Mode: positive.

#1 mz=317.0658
#1 mass:121.0276; int:8; id:C7H5O2+
#2 mass:274.0474; int:10
#3 mass:302.0027; int:5
#4 mass:302.0419; int:100; id:C15H10O7+•
#5 mass:317.0654; int:96; id:C16H13O7+ (precursor)
Interpretation: Ion formula C16H13O7+; adduct and structure open. Estimated probability 1.00. Eluted at 670 s.

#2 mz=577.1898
#1 mass:140.9759; int:6
#2 mass:161.9495; int:7
#3 mass:227.0515; int:8; id:C8H12NaO6+
#4 mass:271.0423; int:19; id:C9H12NaO8+
#5 mass:285.1453; int:25; id:C16H22NaO3+
#6 mass:329.1360; int:100; id:C17H22NaO5+
#7 mass:343.7647; int:6
#8 mass:378.0369; int:6
Interpretation: C26H34NaO13+; most likely C26H34O13 as [M+Na]+. No structure assigned. Estimated probability 0.93. Eluted at 671 s.

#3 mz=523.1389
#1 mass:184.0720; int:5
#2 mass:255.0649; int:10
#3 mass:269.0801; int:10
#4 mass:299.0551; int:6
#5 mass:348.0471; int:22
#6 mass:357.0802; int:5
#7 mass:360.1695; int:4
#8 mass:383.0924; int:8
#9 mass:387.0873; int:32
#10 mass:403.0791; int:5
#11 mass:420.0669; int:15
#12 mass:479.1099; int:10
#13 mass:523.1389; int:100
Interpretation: Unknown. Eluted at 672 s.

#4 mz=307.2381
#1 mass:123.1164; int:19; id:C9H15+
#2 mass:219.1383; int:7; id:C14H19O2+ loss of C4H12N2
#3 mass:224.1014; int:3
#4 mass:234.1487; int:100; id:C14H20NO2+ loss of C4H11N
#5 mass:261.1471; int:4
#6 mass:307.2378; int:7; id:C18H31N2O2+ (precursor)
Interpretation: Ion formula C18H31N2O2+; adduct and structure open. Estimated probability 0.99. Eluted at 673 s.
Chance of each structure for C18H30N2O2 [M+H]+: 0.23 CC1CCC2C(=O)N(C3CC(C)(C)NC(C)(C)C3)C(=O)C2C1; 0.06 CC1CCCc2c1c(O)n(C1CC(C)(C)NC(C)(C)C1)c2O; 0.71 something else

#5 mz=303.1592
#1 mass:121.0281; int:3
#2 mass:153.0179; int:6; id:C7H5O4+
#3 mass:157.1006; int:7; id:C12H13+
#4 mass:177.0539; int:4
#5 mass:185.0956; int:5; id:C13H13O+
#6 mass:211.1460; int:2
#7 mass:225.1270; int:12; id:C16H17O+ loss of C2H6O3
#8 mass:257.1531; int:8; id:C17H21O2+ loss of CH2O2
#9 mass:270.1252; int:12; id:C17H18O3+•
#10 mass:285.1483; int:100; id:C18H21O3+ loss of H2O
#11 mass:303.1571; int:3; id:C18H23O4+ (precursor)
Interpretation: Ion formula C18H23O4+; adduct and structure open. Estimated probability 1.00. Eluted at 677 s.

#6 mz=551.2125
#1 mass:109.0278; int:2
#2 mass:127.0383; int:5; id:C6H7O3+
#3 mass:128.9528; int:2
#4 mass:137.0583; int:3
#5 mass:161.0598; int:2
#6 mass:169.0127; int:6; id:C7H5O5+
#7 mass:212.2432; int:3
#8 mass:236.8010; int:2
#9 mass:285.1483; int:31; id:C18H21O3+
#10 mass:303.0853; int:12; id:C16H15O6+
#11 mass:303.1587; int:100; id:C18H23O4+
#12 mass:308.6679; int:2
Interpretation: Ion formula C27H35O12+; adduct and structure open. Estimated probability 0.96. Eluted at 678 s.

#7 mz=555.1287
#1 mass:121.0280; int:4
#2 mass:269.0807; int:23; id:C16H13O4+
#3 mass:295.0598; int:4
#4 mass:335.0545; int:10; id:C19H11O6+
#5 mass:359.0920; int:3
#6 mass:401.0654; int:5; id:C23H13O7+
#7 mass:402.0733; int:5
#8 mass:417.0969; int:17; id:C24H17O7+
#9 mass:460.0954; int:4
#10 mass:505.0921; int:6
#11 mass:506.1001; int:4
#12 mass:519.1069; int:6; id:C31H19O8+ loss of 2 H2O
#13 mass:522.0945; int:8
#14 mass:537.1179; int:100; id:C31H21O9+ loss of H2O
Interpretation: C31H23O10+; most likely C31H22O10 as [M+H]+. No structure assigned. Estimated probability 0.96. Eluted at 678 s.

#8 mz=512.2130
#1 mass:95.0709; int:6
#2 mass:109.0278; int:7; id:C6H5O2+
#3 mass:159.0280; int:6; id:C6H7O5+
#4 mass:167.0842; int:7; id:C13H11+
#5 mass:167.1381; int:5
#6 mass:169.1009; int:26; id:C13H13+
#7 mass:171.0800; int:8; id:C12H11O+
#8 mass:183.1168; int:8; id:C14H15+
#9 mass:185.1315; int:7; id:C14H17+
#10 mass:211.1113; int:16; id:C15H15O+
#11 mass:229.1221; int:100; id:C15H17O2+
#12 mass:247.1330; int:12; id:C15H19O3+
Interpretation: C24H34NO11+; most likely C24H30O11 as [M+NH4]+. No structure assigned. Estimated probability 0.97. Eluted at 679 s.

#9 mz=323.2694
#1 mass:81.0697; int:6; id:C6H9+
#2 mass:92.0517; int:3
#3 mass:101.1224; int:4
#4 mass:109.0642; int:4; id:C7H9O+
#5 mass:115.9381; int:5
#6 mass:123.1163; int:55; id:C9H15+
#7 mass:135.0799; int:16; id:C9H11O+
#8 mass:147.0800; int:4; id:C10H11O+
#9 mass:184.1330; int:8; id:C10H18NO2+
#10 mass:231.0807; int:5
#11 mass:250.1800; int:100; id:C15H24NO2+ loss of C4H11N
#12 mass:277.1826; int:4
#13 mass:291.1036; int:4
#14 mass:323.2684; int:11; id:C19H35N2O2+ (precursor)
Interpretation: C19H35N2O2+; most likely C19H34N2O2 as [M+H]+. No structure assigned. Estimated probability 0.93. Eluted at 682 s.
Chance of each structure for C19H34N2O2 [M+H]+: 0.26 CCC(C)Cc1c(C)c(O)n(C2CC(C)(C)NC(C)(C)C2)c1O; 0.13 CCCCCCC1CC(=O)N(C2CC(C)(C)NC(C)(C)C2)C1=O (in silico); 0.04 CCC(C)C1C(=O)N(C2CC(C)(C)NC(C)(C)C2)C(=O)C1(C)C; 0.57 something else

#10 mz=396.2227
#1 mass:81.0331; int:15; id:C5H5O+
#2 mass:85.0280; int:87; id:C4H5O2+
#3 mass:87.0072; int:29; id:C3H3O3+
#4 mass:97.0280; int:30; id:C5H5O2+
#5 mass:99.0436; int:18; id:C5H7O2+
#6 mass:105.0178; int:55; id:C3H5O4+
#7 mass:109.0279; int:42; id:C6H5O2+
#8 mass:126.0546; int:4
#9 mass:127.0385; int:100; id:C6H7O3+
#10 mass:129.0179; int:8; id:C5H5O4+
#11 mass:145.0490; int:20; id:C6H9O4+
#12 mass:147.0280; int:4; id:C5H7O5+
#13 mass:159.0284; int:32; id:C6H7O5+
#14 mass:231.0495; int:15
Interpretation: C17H34NO9+; most likely C17H30O9 as [M+NH4]+. No structure assigned. Likely class: Fatty Acyls. Estimated probability 1.00. Eluted at 684 s.
Chance of each structure for C17H30O9 [M+NH4]+: 0.17 CCCCCCCCOC1OC(COC(=O)CC(=O)O)C(O)C(O)C1O (in silico); 0.83 something else

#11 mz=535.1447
#1 mass:127.0387; int:1
#2 mass:135.0803; int:4; id:C9H11O+
#3 mass:153.0181; int:47; id:C7H5O4+
#4 mass:161.0597; int:9; id:C10H9O2+
#5 mass:171.0287; int:30; id:C7H7O5+
#6 mass:179.0338; int:4
#7 mass:287.0912; int:100; id:C16H15O5+
Interpretation: Ion formula C25H27O13+; adduct and structure open. Likely class: Flavonoids. Estimated probability 1.00. Eluted at 686 s.

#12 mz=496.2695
#1 mass:159.1564; int:1
#2 mass:184.0735; int:2
#3 mass:255.0649; int:3
#4 mass:267.0645; int:11; id:C16H11O4+
#5 mass:287.8534; int:1
#6 mass:446.2318; int:1
#7 mass:447.1454; int:3
#8 mass:447.2162; int:69; id:C28H31O5+ loss of CH7NO
#9 mass:464.2429; int:100; id:C28H34NO5+ loss of CH4O
Interpretation: Precursor ion composition C29H38NO6+; no structure assigned. Eluted at 691 s.

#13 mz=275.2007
#1 mass:81.0695; int:25; id:C6H9+
#2 mass:91.0539; int:51; id:C7H7+
#3 mass:93.0695; int:29; id:C7H9+
#4 mass:95.0850; int:24; id:C7H11+
#5 mass:105.0694; int:100; id:C8H9+
#6 mass:107.0849; int:37; id:C8H11+
#7 mass:117.0694; int:23; id:C9H9+
#8 mass:119.0851; int:80; id:C9H11+
#9 mass:131.0851; int:32; id:C10H11+
#10 mass:133.1008; int:100; id:C10H13+
#11 mass:145.1008; int:27; id:C11H13+
#12 mass:147.1165; int:48; id:C11H15+
#13 mass:163.1112; int:22; id:C11H15O+
#14 mass:275.2007; int:21; id:C18H27O2+ (precursor)
Interpretation: Ion formula C18H27O2+; adduct and structure open. Likely class: Fatty Acyls. Estimated probability 1.00. Eluted at 691 s.

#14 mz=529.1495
#1 mass:195.0028; int:3
#2 mass:223.1239; int:2
#3 mass:255.0651; int:77; id:C15H11O4+
#4 mass:267.0318; int:3
#5 mass:267.0650; int:100; id:C16H11O4+
#6 mass:267.0986; int:3
#7 mass:385.1068; int:8; id:C24H17O5+
#8 mass:393.0975; int:32
#9 mass:403.1188; int:10
#10 mass:430.9301; int:2
#11 mass:511.1372; int:3
Interpretation: C30H25O9+; most likely C30H24O9 as [M+H]+. No structure assigned. Estimated probability 0.96. Eluted at 694 s.
Chance of each structure for C30H24O9 [M+H]+: 0.26 Mahuannin D, Oc1ccc(C2Oc3c(c(O)cc4c3C3CC(c5ccc(O)cc5)(Oc5cc(O)cc(O)c53)O4)CC2O)cc1; 0.06 Oc1ccc(C2Oc3c(cc(O)c4c3C3CC(c5ccc(O)cc5)(Oc5cc(O)cc(O)c53)O4)CC2O)cc1 (in silico); 0.68 something else

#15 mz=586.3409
#1 mass:135.1161; int:6; id:C10H15+
#2 mass:189.1628; int:12; id:C14H21+
#3 mass:199.1475; int:8; id:C15H19+
#4 mass:203.1427; int:14; id:C14H19O+
#5 mass:203.1787; int:10; id:C15H23+
#6 mass:207.1737; int:21; id:C14H23O+
#7 mass:343.1205; int:5; id:C16H23O6S+
#8 mass:397.1693; int:7
#9 mass:407.3309; int:9; id:C29H43O+
#10 mass:425.3412; int:100; id:C29H45O2+
#11 mass:443.3535; int:10
#12 mass:471.3467; int:46
#13 mass:523.3116; int:5
#14 mass:533.2911; int:7; id:C30H45O6S+ loss of 2 H2O + NH3
Interpretation: C30H52NO8S+; most likely C30H48O8S as [M+NH4]+. No structure assigned. Likely class: Prenol lipids. Estimated probability 0.98. Eluted at 694 s.

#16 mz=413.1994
#1 mass:97.0642; int:62; id:C6H9O+
#2 mass:109.0642; int:37; id:C7H9O+
#3 mass:145.1004; int:11; id:C11H13+
#4 mass:173.1317; int:12; id:C13H17+
#5 mass:175.1477; int:12; id:C13H19+
#6 mass:187.1476; int:10; id:C14H19+
#7 mass:189.1633; int:13; id:C14H21+
#8 mass:201.1631; int:37; id:C15H21+
#9 mass:253.1947; int:21; id:C19H25+
#10 mass:271.2053; int:38; id:C19H27O+
#11 mass:279.2103; int:20
#12 mass:297.2212; int:55
#13 mass:315.2317; int:25; id:C21H31O2+ loss of H2O4S
#14 mass:333.2423; int:100; id:C21H33O3+ loss of SO3
Interpretation: C21H33O6S+; most likely C21H32O6S as [M+H]+. No structure assigned. Likely class: Steroids and steroid derivatives. Estimated probability 0.99. Eluted at 695 s.

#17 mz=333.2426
#1 mass:97.0643; int:100; id:C6H9O+
#2 mass:109.0643; int:72; id:C7H9O+
#3 mass:119.0851; int:13; id:C9H11+
#4 mass:145.1007; int:19; id:C11H13+
#5 mass:147.1166; int:13; id:C11H15+
#6 mass:159.1165; int:14; id:C12H15+
#7 mass:173.1322; int:18; id:C13H17+
#8 mass:175.1480; int:14; id:C13H19+
#9 mass:201.1634; int:35; id:C15H21+
#10 mass:253.1947; int:16; id:C19H25+ loss of C2H8O3
#11 mass:271.2056; int:13; id:C19H27O+ loss of C2H6O2
#12 mass:279.2105; int:13; id:C21H27+ loss of 3 H2O
#13 mass:297.2218; int:23
#14 mass:333.2432; int:13; id:C21H33O3+ (precursor)
Interpretation: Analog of 17alpha-hydroxyprogesterone (CC(=O)C1(O)CCC2C3CC=C4CC(=O)CCC4(C)C3CCC21C); mass difference +2.0157, +H2. 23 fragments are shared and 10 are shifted. Formula C21H32O3, [M+H]+. Reads as two more hydrogens (a reduced form). The formula is firmer than the structure. Co-elutes with scan 16, which gives this ion as a fragment: possibly formed in the source. Eluted at 695 s.

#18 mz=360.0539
#1 mass:126.9990; int:3
#2 mass:153.0186; int:6; id:C7H5O4+
#3 mass:193.0191; int:5
#4 mass:194.0273; int:7; id:C9H8NO2S+
#5 mass:208.0199; int:4
#6 mass:208.0424; int:100; id:C10H10NO2S+
#7 mass:218.9980; int:9
#8 mass:233.9967; int:6
#9 mass:234.0220; int:81; id:C11H8NO3S+
#10 mass:253.7251; int:3
#11 mass:294.0278; int:3
#12 mass:338.4037; int:4
#13 mass:342.0438; int:7
#14 mass:360.0550; int:13; id:C17H14NO6S+ (precursor)
Interpretation: C17H14NO6S+; most likely C17H13NO6S as [M+H]+. No structure assigned. Estimated probability 0.97. Eluted at 695 s.

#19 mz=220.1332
#1 mass:91.0539; int:4
#2 mass:109.0643; int:7; id:C7H9O+
#3 mass:111.1121; int:3
#4 mass:118.0649; int:7; id:C8H8N+
#5 mass:119.0600; int:4
#6 mass:132.0804; int:100; id:C9H10N+ loss of C4H8O2
#7 mass:144.0801; int:5; id:C10H10N+ loss of C3H8O2
#8 mass:145.0877; int:5
#9 mass:159.1035; int:6
#10 mass:174.1276; int:21; id:C12H16N+ loss of CH2O2
#11 mass:202.1223; int:74; id:C13H16NO+ loss of H2O
Interpretation: C13H18NO2+; most likely C13H17NO2 as [M+H]+. No structure assigned. Estimated probability 0.99. Eluted at 700 s.

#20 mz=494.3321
#1 mass:102.0548; int:4; id:C4H8NO2+
#2 mass:132.0648; int:4; id:C5H10NO3+
#3 mass:278.2459; int:8
#4 mass:296.2586; int:26
#5 mass:314.2689; int:100; id:C18H36NO3+
#6 mass:332.2796; int:94; id:C18H38NO4+
#7 mass:340.7413; int:5
#8 mass:356.2812; int:8
#9 mass:368.0717; int:5
#10 mass:374.2899; int:6; id:C20H40NO5+
Interpretation: C24H48NO9+; most likely C24H47NO9 as [M+H]+. No structure assigned. Estimated probability 0.97. Eluted at 700 s.

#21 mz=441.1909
#1 mass:255.0658; int:4
#2 mass:267.0648; int:32; id:C16H11O4+
#3 mass:279.0654; int:2
#4 mass:281.0790; int:1
#5 mass:373.1433; int:3
#6 mass:390.9611; int:1
#7 mass:391.1534; int:100; id:C24H23O5+ loss of CH6O2
#8 mass:408.2064; int:1
#9 mass:409.1641; int:97; id:C24H25O6+ loss of CH4O
#10 mass:429.2562; int:1
Interpretation: C25H29O7+; most likely C25H28O7 as [M+H]+. No structure assigned. Estimated probability 0.89. Eluted at 700 s.

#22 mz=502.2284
#1 mass:85.0276; int:5; id:C4H5O2+
#2 mass:127.0387; int:5; id:C6H7O3+
#3 mass:135.8991; int:4
#4 mass:147.1165; int:29; id:C11H15+
#5 mass:149.1322; int:19; id:C11H17+
#6 mass:173.1320; int:9; id:C13H17+
#7 mass:175.1490; int:5
#8 mass:201.1272; int:13; id:C14H17O+
#9 mass:207.1377; int:6; id:C13H19O2+
#10 mass:219.1378; int:100; id:C14H19O2+
#11 mass:237.1487; int:23; id:C14H21O3+
#12 mass:405.4647; int:4
Interpretation: C23H36NO11+; most likely C23H32O11 as [M+NH4]+. No structure assigned. Estimated probability 0.98. Eluted at 701 s.

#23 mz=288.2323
#1 mass:83.9381; int:3
#2 mass:143.0282; int:3
#3 mass:147.9888; int:3
#4 mass:153.9634; int:2
#5 mass:190.1588; int:100; id:C13H20N+ loss of C6H10O
#6 mass:218.1904; int:11; id:C15H24N+ loss of C4H6O
#7 mass:288.2326; int:30; id:C19H30NO+ (precursor)
Interpretation: C19H30NO+; most likely C19H29NO as [M+H]+. No structure assigned. Estimated probability 0.95. Eluted at 709 s.

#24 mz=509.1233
#1 mass:147.0948; int:1
#2 mass:255.0649; int:100; id:C15H11O4+
#3 mass:355.0965; int:2
#4 mass:373.0688; int:2
#5 mass:374.0784; int:2
#6 mass:383.0086; int:1
#7 mass:383.0912; int:66; id:C24H15O5+
#8 mass:384.0991; int:71; id:C24H16O5+•
#9 mass:509.1225; int:53; id:C30H21O8+ (precursor)
Interpretation: Ion formula probably C30H21O8+. Another ion of the same compound would help confirm this. Estimated probability 0.73. Eluted at 709 s.

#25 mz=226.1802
#1 mass:81.0694; int:96; id:C6H9+
#2 mass:83.0850; int:100; id:C6H11+
#3 mass:93.0693; int:59; id:C7H9+
#4 mass:95.0850; int:97; id:C7H11+
#5 mass:97.0642; int:33; id:C6H9O+
#6 mass:97.1006; int:58; id:C7H13+
#7 mass:100.0751; int:21; id:C5H10NO+
#8 mass:107.0849; int:66; id:C8H11+
#9 mass:110.0959; int:20; id:C7H12N+
#10 mass:111.0798; int:21; id:C7H11O+
#11 mass:121.1006; int:60; id:C9H13+
#12 mass:124.1115; int:24; id:C8H14N+
#13 mass:131.0851; int:26; id:C10H11+ loss of C3H13NO2
#14 mass:180.1742; int:56; id:C12H22N+ loss of CH2O2
Interpretation: Level 3: related to the [M+H-H2O]+ ion of Brassylic acid, O=C(O)CCCCCCCCCCCC(=O)O, with +HN -O (-0.9840 Da). (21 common, 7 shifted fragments) That gives C13H24NO2+. Most simply O replaced by NH (such as acid to amide), position undetermined. Treat the relationship as a lead only. Eluted at 710 s.

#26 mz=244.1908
#1 mass:81.0695; int:58; id:C6H9+
#2 mass:83.0851; int:67; id:C6H11+
#3 mass:93.0694; int:35; id:C7H9+
#4 mass:95.0850; int:63; id:C7H11+
#5 mass:97.0642; int:21; id:C6H9O+
#6 mass:97.1007; int:51; id:C7H13+
#7 mass:100.0752; int:17; id:C5H10NO+
#8 mass:107.0850; int:57; id:C8H11+
#9 mass:111.0801; int:17; id:C7H11O+
#10 mass:121.1007; int:50; id:C9H13+
#11 mass:124.1116; int:25; id:C8H14N+
#12 mass:138.1272; int:17; id:C9H16N+
#13 mass:163.1479; int:49; id:C12H19+ loss of CH7NO3
#14 mass:180.1745; int:100; id:C12H22N+ loss of CH2O2 + H2O
Interpretation: Ion formula C13H26NO3+; adduct and structure open. Likely class: Fatty Acyls. Estimated probability 1.00. Eluted at 711 s.

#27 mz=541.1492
#1 mass:111.0438; int:1
#2 mass:121.0281; int:97; id:C7H5O2+
#3 mass:155.0103; int:3
#4 mass:255.0650; int:100; id:C15H11O4+
#5 mass:269.0806; int:7; id:C16H13O4+
#6 mass:280.0723; int:1
#7 mass:281.0809; int:3
#8 mass:285.0754; int:2
#9 mass:295.0963; int:89; id:C18H15O4+
#10 mass:299.2580; int:2
#11 mass:398.1149; int:1
#12 mass:415.1176; int:7; id:C25H19O6+
#13 mass:421.1280; int:4; id:C24H21O7+
#14 mass:523.1375; int:5; id:C31H23O8+ loss of H2O
Interpretation: Level 4: C31H24O9 | [M+H]+. Eluted at 714 s.

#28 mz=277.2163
#1 mass:81.0694; int:51; id:C6H9+
#2 mass:91.0538; int:30; id:C7H7+
#3 mass:93.0694; int:100; id:C7H9+
#4 mass:95.0850; int:35; id:C7H11+
#5 mass:105.0694; int:34; id:C8H9+
#6 mass:107.0850; int:56; id:C8H11+
#7 mass:119.0851; int:30; id:C9H11+
#8 mass:121.1006; int:32; id:C9H13+
#9 mass:133.1006; int:25; id:C10H13+
#10 mass:135.1163; int:25; id:C10H15+
#11 mass:147.1164; int:26; id:C11H15+
#12 mass:151.1114; int:20; id:C10H15O+
#13 mass:163.1113; int:20; id:C11H15O+
#14 mass:277.2161; int:28; id:C18H29O2+ (precursor)
Interpretation: Ion formula C18H29O2+; adduct and structure open. Estimated probability 1.00. Eluted at 714 s.

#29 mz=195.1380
#1 mass:81.0331; int:15; id:C5H5O+
#2 mass:81.0695; int:100; id:C6H9+
#3 mass:83.0488; int:13; id:C5H7O+
#4 mass:91.0538; int:68; id:C7H7+
#5 mass:93.0695; int:75; id:C7H9+
#6 mass:95.0487; int:19; id:C6H7O+
#7 mass:95.0851; int:42; id:C7H11+
#8 mass:97.0643; int:11; id:C6H9O+ loss of C6H10O
#9 mass:105.0694; int:29; id:C8H9+ loss of C4H10O2
#10 mass:107.0850; int:39; id:C8H11+ loss of C4H8O2
#11 mass:117.0694; int:24; id:C9H9+ loss of C3H10O2
#12 mass:131.0851; int:25; id:C10H11+ loss of C2H8O2
#13 mass:133.1008; int:27; id:C10H13+ loss of C2H6O2
#14 mass:135.1164; int:25; id:C10H15+ loss of C2H4O2
Interpretation: Ion formula C12H19O2+; adduct and structure open. Estimated probability 1.00. Eluted at 715 s.

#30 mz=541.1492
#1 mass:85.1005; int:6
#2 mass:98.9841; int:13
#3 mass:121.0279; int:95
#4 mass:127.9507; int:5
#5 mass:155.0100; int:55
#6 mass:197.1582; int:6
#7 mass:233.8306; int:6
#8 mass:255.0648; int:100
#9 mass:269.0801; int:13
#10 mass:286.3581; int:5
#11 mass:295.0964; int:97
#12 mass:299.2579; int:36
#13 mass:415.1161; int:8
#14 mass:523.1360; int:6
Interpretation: Unassigned. Eluted at 717 s.

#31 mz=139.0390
#1 mass:95.0487; int:100; id:C6H7O+ loss of CO2
#2 mass:105.0442; int:20
#3 mass:111.0435; int:17; id:C6H7O2+ loss of CO
#4 mass:121.0279; int:55; id:C7H5O2+ loss of H2O
#5 mass:121.0391; int:19
Interpretation: C7H7O3+; most likely C7H6O3 as [M+H]+. No structure assigned. Likely class: Benzene and substituted derivatives. Estimated probability 1.00. Eluted at 718 s.
Chance of each structure for C7H6O3 [M+H]+: 0.23 4-Hydroxybenzoic acid, O=C(O)c1ccc(O)cc1; 0.12 3-hydroxybenzoic acid, O=C(O)c1cccc(O)c1; 0.03 Salicylic acid, O=C(O)c1ccccc1O; 0.62 something else

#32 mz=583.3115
#1 mass:85.0278; int:10; id:C4H5O2+
#2 mass:95.0850; int:7; id:C7H11+
#3 mass:105.0180; int:9; id:C3H5O4+
#4 mass:127.0385; int:17; id:C6H7O3+
#5 mass:145.0489; int:6; id:C6H9O4+
#6 mass:147.1163; int:6; id:C11H15+
#7 mass:189.1636; int:6; id:C14H21+
#8 mass:203.1424; int:7; id:C14H19O+
#9 mass:229.1587; int:9; id:C16H21O+
#10 mass:229.1936; int:6; id:C17H25+
#11 mass:255.2100; int:10; id:C19H27+
#12 mass:273.2212; int:14; id:C19H29O+
#13 mass:281.2262; int:53; id:C21H29+
#14 mass:299.2368; int:100; id:C21H31O+
Interpretation: Ion formula C30H47O11+; adduct and structure open. Likely class: Steroids and steroid derivatives. Estimated probability 0.99. Eluted at 719 s.

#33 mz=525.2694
#1 mass:109.1007; int:19; id:C8H13+
#2 mass:121.1007; int:43; id:C9H13+
#3 mass:123.1164; int:18; id:C9H15+
#4 mass:133.1007; int:62; id:C10H13+
#5 mass:135.1162; int:17; id:C10H15+
#6 mass:137.0956; int:49; id:C9H13O+
#7 mass:151.1114; int:26; id:C10H15O+
#8 mass:161.1316; int:15; id:C12H17+
#9 mass:175.1478; int:85; id:C13H19+
#10 mass:201.1637; int:22; id:C15H21+
#11 mass:203.1426; int:41; id:C14H19O+
#12 mass:241.1946; int:17; id:C18H25+
#13 mass:259.2055; int:83; id:C18H27O+
#14 mass:277.2161; int:100; id:C18H29O2+
Interpretation: Ion formula C27H41O10+; adduct and structure open. Estimated probability 0.92. Eluted at 720 s.

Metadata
Organism: Sorghum bicolor
Mass spectrometer: Orbitrap Fusion
Sample metadata: material: root; method: HSS T3 reversed-phase LC, positive ESI, Orbitrap Fusion; strain: accession PI56
Data set: Sorghum Root Metabolomics
Tags: Sorghum, root, plant
MassIVE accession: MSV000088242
